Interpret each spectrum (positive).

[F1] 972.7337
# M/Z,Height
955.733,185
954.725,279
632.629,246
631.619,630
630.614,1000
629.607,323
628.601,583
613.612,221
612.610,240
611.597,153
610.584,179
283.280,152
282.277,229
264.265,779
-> Likely formula C54H101NO13 ([M+H]+, ion C54H102NO13+). Class: Sphingolipids. (p = 0.94). Retention time: 9.0 min.
Peaks: m/z 282.277 C18H36NO+ | m/z 611.597 C39H79O4+ | m/z 612.610 C42H78NO+ | m/z 613.612 C39H81O4+ | m/z 628.601 C42H78NO2+ | m/z 629.607 C39H81O5+ | m/z 630.614 C42H80NO2+ | m/z 632.629 C42H82NO2+ | m/z 954.725 C54H100NO12+

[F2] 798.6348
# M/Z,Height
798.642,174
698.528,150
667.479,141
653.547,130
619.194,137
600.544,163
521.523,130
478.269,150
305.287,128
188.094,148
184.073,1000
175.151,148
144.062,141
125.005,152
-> Lipid: PC O-38:3 (C46H88NO7P, [M+H]+). Retention time: 7.3 min.

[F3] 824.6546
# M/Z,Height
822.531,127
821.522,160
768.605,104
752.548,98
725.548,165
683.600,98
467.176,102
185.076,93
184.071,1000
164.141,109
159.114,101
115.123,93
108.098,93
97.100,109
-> Level 3: PC O-40:4 | C48H90NO7P | [M+H]+. Only the total of carbons and double bonds is known. Retention time: 8.0 min.
Peaks: m/z 97.100 C7H13+ | m/z 683.600 C45H79O4+ | m/z 725.548 C42H78O7P+

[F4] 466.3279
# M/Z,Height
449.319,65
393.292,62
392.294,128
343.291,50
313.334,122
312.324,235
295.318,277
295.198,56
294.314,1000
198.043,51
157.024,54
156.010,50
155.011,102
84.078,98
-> C23H48NO6P, [M+H]+: LPE O-18:1 or an isomer (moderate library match). Compound class: ether lysophosphatidylethanolamine. Retention time: 7.5 min.
Peaks: m/z 155.011 C3H8O5P+ | m/z 294.314 C20H40N+ | m/z 312.324 C20H42NO+ | m/z 392.294 C20H43NO4P+

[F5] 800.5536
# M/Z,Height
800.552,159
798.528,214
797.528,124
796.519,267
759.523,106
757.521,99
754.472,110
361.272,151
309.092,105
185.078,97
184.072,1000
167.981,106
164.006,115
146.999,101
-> No annotation. Retention time: 10.7 min.

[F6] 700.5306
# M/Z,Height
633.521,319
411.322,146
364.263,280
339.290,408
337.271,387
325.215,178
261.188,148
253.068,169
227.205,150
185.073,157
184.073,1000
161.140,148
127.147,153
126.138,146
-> The ion is best explained as C39H75NO7P+. Retention time: 12.6 min.
Peaks: m/z 127.147 C9H19+ | m/z 337.271 C21H37O3+ | m/z 339.290 C21H39O3+ | m/z 411.322 C21H48O5P+ | m/z 633.521 C36H74O6P+

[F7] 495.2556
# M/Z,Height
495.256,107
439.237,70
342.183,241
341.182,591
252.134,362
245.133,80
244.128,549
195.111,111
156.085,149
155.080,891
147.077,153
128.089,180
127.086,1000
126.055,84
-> Likely formula C22H34N6O7 ([M+H]+, ion C22H35N6O7+). Class: Polypeptides. (p = 0.98). Retention time: 0.8 min.
Chance of each structure for C22H34N6O7 [M+H]+: 0.23 NCC(=O)N1CCCC1C(=O)N1CCCC1C(=O)N1CCCC1C(=O)NC(CCC(N)=O)C(=O)O (in silico) | 0.77 something else
Peaks: m/z 126.055 C6H8NO2+ | m/z 127.086 C6H11N2O+ | m/z 147.077 C5H11N2O3+ | m/z 155.080 C7H11N2O2+ | m/z 195.111 C10H15N2O2+ | m/z 244.128 C10H18N3O4+ | m/z 252.134 C12H18N3O3+ | m/z 495.256 C22H35N6O7+ (precursor)

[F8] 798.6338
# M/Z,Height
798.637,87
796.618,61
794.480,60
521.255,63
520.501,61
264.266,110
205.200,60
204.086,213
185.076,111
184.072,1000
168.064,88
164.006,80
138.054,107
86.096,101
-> [M+H]+ of PC O-38:3, C46H88NO7P (rule-based lipid annotation). Sum composition; the individual chains are not resolved. Retention time: 7.7 min.
Peaks: m/z 86.096 C5H12N+ | m/z 138.054 C7H8NO2+ | m/z 168.064 C8H10NO3+ | m/z 264.266 C18H34N+ | m/z 798.637 C46H89NO7P+ (precursor)

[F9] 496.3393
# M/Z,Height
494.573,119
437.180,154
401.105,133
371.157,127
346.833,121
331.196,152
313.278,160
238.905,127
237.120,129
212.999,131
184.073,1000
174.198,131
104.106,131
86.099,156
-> [M+H]+ of LPC 16:0, C24H50NO7P (rule-based lipid annotation). Branching and the place of the chain on the backbone are not determined. Retention time: 6.6 min.
Peaks: m/z 104.106 C5H14NO+

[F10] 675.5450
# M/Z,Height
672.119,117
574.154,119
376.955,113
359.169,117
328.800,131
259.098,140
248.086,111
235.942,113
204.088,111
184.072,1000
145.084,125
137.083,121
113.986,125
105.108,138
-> [M+H]+ of SM 32:1;O2, C37H75N2O6P (rule-based lipid annotation). Retention time: 6.3 min.
Peaks: m/z 145.084 C7H13O3+

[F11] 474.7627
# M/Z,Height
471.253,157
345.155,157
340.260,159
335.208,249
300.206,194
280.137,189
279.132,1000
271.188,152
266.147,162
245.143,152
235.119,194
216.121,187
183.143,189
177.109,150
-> No annotation. Retention time: 3.4 min.

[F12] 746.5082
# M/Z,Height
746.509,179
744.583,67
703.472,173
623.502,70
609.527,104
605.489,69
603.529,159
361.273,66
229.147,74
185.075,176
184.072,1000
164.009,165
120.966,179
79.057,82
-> The ion is best explained as C43H73NO7P+. Retention time: 12.9 min.
Peaks: m/z 164.009 C4H7NO4P+ | m/z 361.273 C23H37O3+ | m/z 609.527 C41H69O3+ | m/z 623.502 C41H67O4+ | m/z 703.472 C41H68O7P+ | m/z 746.509 C43H73NO7P+ (precursor)

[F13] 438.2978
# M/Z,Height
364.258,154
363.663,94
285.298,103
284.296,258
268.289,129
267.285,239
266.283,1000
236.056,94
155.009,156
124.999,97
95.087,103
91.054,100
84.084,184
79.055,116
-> Composition C21H45NO6P+; not identified further. (p = 0.98). Retention time: 6.9 min.
Peaks: m/z 79.055 C6H7+ | m/z 91.054 C7H7+ | m/z 124.999 C2H6O4P+ | m/z 155.009 C3H8O5P+ | m/z 266.283 C18H36N+ | m/z 284.296 C18H38NO+ | m/z 364.258 C18H39NO4P+

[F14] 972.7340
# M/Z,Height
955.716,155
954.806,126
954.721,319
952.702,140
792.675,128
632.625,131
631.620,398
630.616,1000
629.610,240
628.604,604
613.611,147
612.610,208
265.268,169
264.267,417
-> Likely formula C54H101NO13 ([M+H]+, ion C54H102NO13+). Class: Sphingolipids. (p = 0.92). Retention time: 8.4 min.
Peaks: m/z 264.267 C18H34N+ | m/z 612.610 C42H78NO+ | m/z 613.611 C39H81O4+ | m/z 628.604 C42H78NO2+ | m/z 630.616 C42H80NO2+ | m/z 792.675 C48H90NO7+ | m/z 954.721 C54H100NO12+

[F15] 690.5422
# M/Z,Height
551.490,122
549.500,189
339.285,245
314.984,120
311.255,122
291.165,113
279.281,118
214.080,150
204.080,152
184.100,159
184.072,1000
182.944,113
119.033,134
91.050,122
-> ether phosphatidylcholine; PC O-30:1; C38H76NO7P; [M+H]+. Retention time: 8.2 min.
Peaks: m/z 119.033 C4H7O4+ | m/z 311.255 C19H35O3+ | m/z 549.500 C32H70O4P+

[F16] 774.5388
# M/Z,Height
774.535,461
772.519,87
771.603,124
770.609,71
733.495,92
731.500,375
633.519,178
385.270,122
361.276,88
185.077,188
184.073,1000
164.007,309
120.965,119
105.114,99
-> Precursor ion composition C45H77NO7P+; no structure assigned. Retention time: 11.6 min.
Peaks: m/z 731.500 C43H72O7P+ | m/z 774.535 C45H77NO7P+ (precursor)

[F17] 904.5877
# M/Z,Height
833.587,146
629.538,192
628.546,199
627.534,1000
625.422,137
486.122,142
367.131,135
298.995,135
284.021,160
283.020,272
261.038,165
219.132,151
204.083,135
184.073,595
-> [M+NH4]+ of PI 38:4, C47H83O13P (rule-based lipid annotation). Sum composition; the individual chains are not resolved. Retention time: 8.5 min.
Peaks: m/z 283.020 C8H12O9P+ | m/z 625.422 C35H62O7P+ | m/z 627.534 C41H71O4+ | m/z 833.587 C45H86O11P+

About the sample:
Study organism: Homo sapiens
Instrument: maXis
Preparation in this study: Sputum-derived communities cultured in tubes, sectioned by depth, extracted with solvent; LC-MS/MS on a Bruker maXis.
This injection: material: sputum culture section
Project: 3D WinCF Tubes
Tags: cystic fibrosis
